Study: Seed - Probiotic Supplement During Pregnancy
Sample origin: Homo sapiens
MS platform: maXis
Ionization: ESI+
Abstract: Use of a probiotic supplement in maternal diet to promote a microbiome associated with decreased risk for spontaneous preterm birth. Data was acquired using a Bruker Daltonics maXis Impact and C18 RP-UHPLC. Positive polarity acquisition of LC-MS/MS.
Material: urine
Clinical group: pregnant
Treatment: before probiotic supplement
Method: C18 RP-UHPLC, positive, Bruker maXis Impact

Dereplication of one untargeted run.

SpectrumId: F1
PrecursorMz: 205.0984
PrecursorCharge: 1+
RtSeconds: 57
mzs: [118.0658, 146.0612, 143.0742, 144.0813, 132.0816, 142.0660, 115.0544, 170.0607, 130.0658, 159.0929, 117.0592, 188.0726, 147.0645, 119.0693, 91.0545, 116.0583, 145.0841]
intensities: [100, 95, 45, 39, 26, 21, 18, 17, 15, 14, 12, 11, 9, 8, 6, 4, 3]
C11H12N2O2, seen as [M+H]+. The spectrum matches Tryptophan, NC(Cc1c[nH]c2ccccc12)C(=O)O (MSI level 2).

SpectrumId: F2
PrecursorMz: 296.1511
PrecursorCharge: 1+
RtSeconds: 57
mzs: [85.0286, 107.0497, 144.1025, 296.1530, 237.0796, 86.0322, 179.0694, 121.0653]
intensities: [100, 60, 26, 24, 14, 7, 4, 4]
Ion formula C15H22NO5+; adduct and structure open. Estimated probability 1.00.
Candidates for C15H21NO5 [M+H]+, with the chance of each: 4-hydroxyphenylacetoylcarnitine, C[N+](C)(C)CC(CC(=O)[O-])OC(=O)Cc1ccc(O)cc1 0.28; C[N+](C)(C)CC(CC(=O)[O-])OC(=O)Cc1cccc(O)c1 (in silico) 0.03; something else 0.69

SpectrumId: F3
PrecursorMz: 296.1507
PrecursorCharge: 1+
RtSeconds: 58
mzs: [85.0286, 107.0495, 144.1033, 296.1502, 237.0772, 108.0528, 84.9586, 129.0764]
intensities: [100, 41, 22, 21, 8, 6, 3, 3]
Ion formula C15H22NO5+; adduct and structure open. Estimated probability 1.00.
Candidates for C15H21NO5 [M+H]+, with the chance of each: 4-hydroxyphenylacetoylcarnitine, C[N+](C)(C)CC(CC(=O)[O-])OC(=O)Cc1ccc(O)cc1 0.28; C[N+](C)(C)CC(CC(=O)[O-])OC(=O)Cc1cccc(O)c1 (in silico) 0.03; something else 0.69

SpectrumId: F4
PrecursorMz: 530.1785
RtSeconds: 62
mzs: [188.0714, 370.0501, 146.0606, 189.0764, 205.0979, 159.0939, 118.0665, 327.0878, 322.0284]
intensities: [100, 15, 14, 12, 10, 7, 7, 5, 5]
No confident match or formula.

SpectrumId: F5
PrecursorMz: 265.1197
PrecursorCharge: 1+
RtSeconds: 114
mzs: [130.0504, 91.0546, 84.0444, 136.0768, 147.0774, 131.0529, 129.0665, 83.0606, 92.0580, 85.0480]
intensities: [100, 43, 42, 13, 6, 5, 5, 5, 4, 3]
Level 2: Phenylacetylglutamine | C13H16N2O4 | [M+H]+ | NC(=O)CCC(NC(=O)Cc1ccccc1)C(=O)O

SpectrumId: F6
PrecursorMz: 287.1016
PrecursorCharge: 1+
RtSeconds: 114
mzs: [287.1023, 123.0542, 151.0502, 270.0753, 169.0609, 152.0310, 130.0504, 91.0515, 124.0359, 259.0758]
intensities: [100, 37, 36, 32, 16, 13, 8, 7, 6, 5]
Phenylacetylglutamine, C13H16N2O4, [M+Na]+, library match (level 2). SMILES NC(=O)CCC(NC(=O)Cc1ccccc1)C(=O)O

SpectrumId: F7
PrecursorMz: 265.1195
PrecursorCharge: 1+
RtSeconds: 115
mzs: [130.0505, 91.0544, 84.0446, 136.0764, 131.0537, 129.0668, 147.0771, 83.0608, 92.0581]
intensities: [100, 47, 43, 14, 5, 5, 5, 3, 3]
Phenylacetylglutamine, C13H16N2O4, [M+H]+, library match (level 2). SMILES NC(=O)CCC(NC(=O)Cc1ccccc1)C(=O)O A positional isomer or stereoisomer could give the same spectrum.

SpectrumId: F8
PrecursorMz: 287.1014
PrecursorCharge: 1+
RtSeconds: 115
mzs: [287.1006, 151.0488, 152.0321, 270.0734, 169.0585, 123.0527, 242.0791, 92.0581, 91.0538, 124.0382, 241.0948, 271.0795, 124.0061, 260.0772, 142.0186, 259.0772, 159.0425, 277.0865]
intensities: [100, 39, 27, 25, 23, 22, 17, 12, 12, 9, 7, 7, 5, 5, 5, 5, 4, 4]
[M+Na]+ of C13H16N2O4: Phenylacetylglutamine, NC(=O)CCC(NC(=O)Cc1ccccc1)C(=O)O. Estimated probability 0.95.
Candidates for C13H16N2O4 [M+Na]+, with the chance of each: Phenylacetylglutamine, NC(=O)CCC(NC(=O)Cc1ccccc1)C(=O)O 0.95; something else 0.05

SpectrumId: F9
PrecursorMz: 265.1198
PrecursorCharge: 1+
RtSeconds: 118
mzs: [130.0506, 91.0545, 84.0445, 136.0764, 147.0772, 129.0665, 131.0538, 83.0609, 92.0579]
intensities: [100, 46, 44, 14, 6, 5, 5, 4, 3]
Putatively Phenylacetylglutamine (C13H16N2O4, [M+H]+): NC(=O)CCC(NC(=O)Cc1ccccc1)C(=O)O

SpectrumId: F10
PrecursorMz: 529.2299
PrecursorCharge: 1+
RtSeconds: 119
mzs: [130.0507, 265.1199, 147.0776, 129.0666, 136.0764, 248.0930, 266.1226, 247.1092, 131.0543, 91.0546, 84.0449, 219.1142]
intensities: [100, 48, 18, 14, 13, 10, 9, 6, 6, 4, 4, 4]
Ion formula C26H33N4O8+; adduct and structure open. Estimated probability 1.00.
Candidates for C13H16N2O4 [2M+H]+, with the chance of each: Phenylacetylglutamine, NC(=O)CCC(NC(=O)Cc1ccccc1)C(=O)O 0.30; something else 0.70

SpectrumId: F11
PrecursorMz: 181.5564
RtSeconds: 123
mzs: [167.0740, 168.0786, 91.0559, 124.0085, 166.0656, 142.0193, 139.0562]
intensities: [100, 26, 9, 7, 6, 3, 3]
Unknown.

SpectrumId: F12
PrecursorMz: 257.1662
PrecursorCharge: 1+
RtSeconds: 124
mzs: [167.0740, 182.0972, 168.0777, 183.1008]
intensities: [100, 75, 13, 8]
Ion C16H21N2O+, likely [M+H]+ of C16H20N2O; structure open. Estimated probability 0.99.
Candidates for C16H20N2O [M+H]+, with the chance of each: N-methyl-2-(1-phenyl-1-pyridin-2-ylethoxy)ethanamine, CNCCOC(C)(c1ccccc1)c1ccccn1 0.24; something else 0.76

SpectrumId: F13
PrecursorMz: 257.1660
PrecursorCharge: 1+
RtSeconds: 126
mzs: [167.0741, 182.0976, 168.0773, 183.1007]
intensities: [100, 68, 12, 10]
Ion C16H21N2O+, likely [M+H]+ of C16H20N2O; structure open. Estimated probability 0.99.
Candidates for C16H20N2O [M+H]+, with the chance of each: N-methyl-2-(1-phenyl-1-pyridin-2-ylethoxy)ethanamine, CNCCOC(C)(c1ccccc1)c1ccccn1 0.24; something else 0.76

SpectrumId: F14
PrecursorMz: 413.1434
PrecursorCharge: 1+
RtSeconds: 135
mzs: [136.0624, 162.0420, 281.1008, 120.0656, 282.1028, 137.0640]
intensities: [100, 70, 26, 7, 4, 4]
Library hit: N6-Threonylcarbamoyladenosine; C15H20N6O8; [M+H]+; CC(O)C(NC(=O)Nc1ncnc2c1ncn2C1OC(CO)C(O)C1O)C(=O)O.

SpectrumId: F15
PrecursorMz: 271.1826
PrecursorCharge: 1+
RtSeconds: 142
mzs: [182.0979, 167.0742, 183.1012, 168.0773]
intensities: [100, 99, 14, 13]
[M+H]+ of C17H22N2O: Doxylamine, CN(C)CCOC(C)(c1ccccc1)c1ccccn1. Likely class: Benzene and substituted derivatives. Estimated probability 0.91.
Candidates for C17H22N2O [M+H]+, with the chance of each: Doxylamine, CN(C)CCOC(C)(c1ccccc1)c1ccccn1 0.91; something else 0.09

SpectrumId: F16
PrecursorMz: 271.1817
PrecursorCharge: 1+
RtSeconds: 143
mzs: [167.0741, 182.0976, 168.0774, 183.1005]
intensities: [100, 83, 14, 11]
[M+H]+ of C17H22N2O: Doxylamine, CN(C)CCOC(C)(c1ccccc1)c1ccccn1. Estimated probability 0.91.
Candidates for C17H22N2O [M+H]+, with the chance of each: Doxylamine, CN(C)CCOC(C)(c1ccccc1)c1ccccn1 0.91; something else 0.09

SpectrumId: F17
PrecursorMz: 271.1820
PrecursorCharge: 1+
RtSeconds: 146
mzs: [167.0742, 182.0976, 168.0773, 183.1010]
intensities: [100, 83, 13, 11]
[M+H]+ of C17H22N2O: Doxylamine, CN(C)CCOC(C)(c1ccccc1)c1ccccn1. Likely class: Benzene and substituted derivatives. Estimated probability 0.91.
Candidates for C17H22N2O [M+H]+, with the chance of each: Doxylamine, CN(C)CCOC(C)(c1ccccc1)c1ccccn1 0.91; something else 0.09

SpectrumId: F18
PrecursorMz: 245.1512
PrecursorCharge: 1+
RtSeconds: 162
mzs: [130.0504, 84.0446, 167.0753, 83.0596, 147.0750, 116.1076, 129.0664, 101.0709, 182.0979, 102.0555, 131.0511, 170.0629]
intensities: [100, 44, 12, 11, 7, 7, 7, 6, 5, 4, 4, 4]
Level 2: C11H20N2O4 | [M+H]+ | O=C(O)C(CCC(N)=O)NC(=O)CCCCC

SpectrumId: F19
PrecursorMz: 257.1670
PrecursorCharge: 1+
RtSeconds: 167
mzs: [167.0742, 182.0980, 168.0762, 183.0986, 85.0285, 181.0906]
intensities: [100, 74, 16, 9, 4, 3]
Ion C16H21N2O+, likely [M+H]+ of C16H20N2O; structure open. Estimated probability 0.99.
Candidates for C16H20N2O [M+H]+, with the chance of each: N-methyl-2-(1-phenyl-1-pyridin-2-ylethoxy)ethanamine, CNCCOC(C)(c1ccccc1)c1ccccn1 0.24; something else 0.76

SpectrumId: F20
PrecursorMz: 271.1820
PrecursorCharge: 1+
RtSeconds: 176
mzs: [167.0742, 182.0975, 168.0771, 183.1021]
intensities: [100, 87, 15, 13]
Level 2: Doxylamine | C17H22N2O | [M+H]+ | CN(C)CCOC(C)(c1ccccc1)c1ccccn1
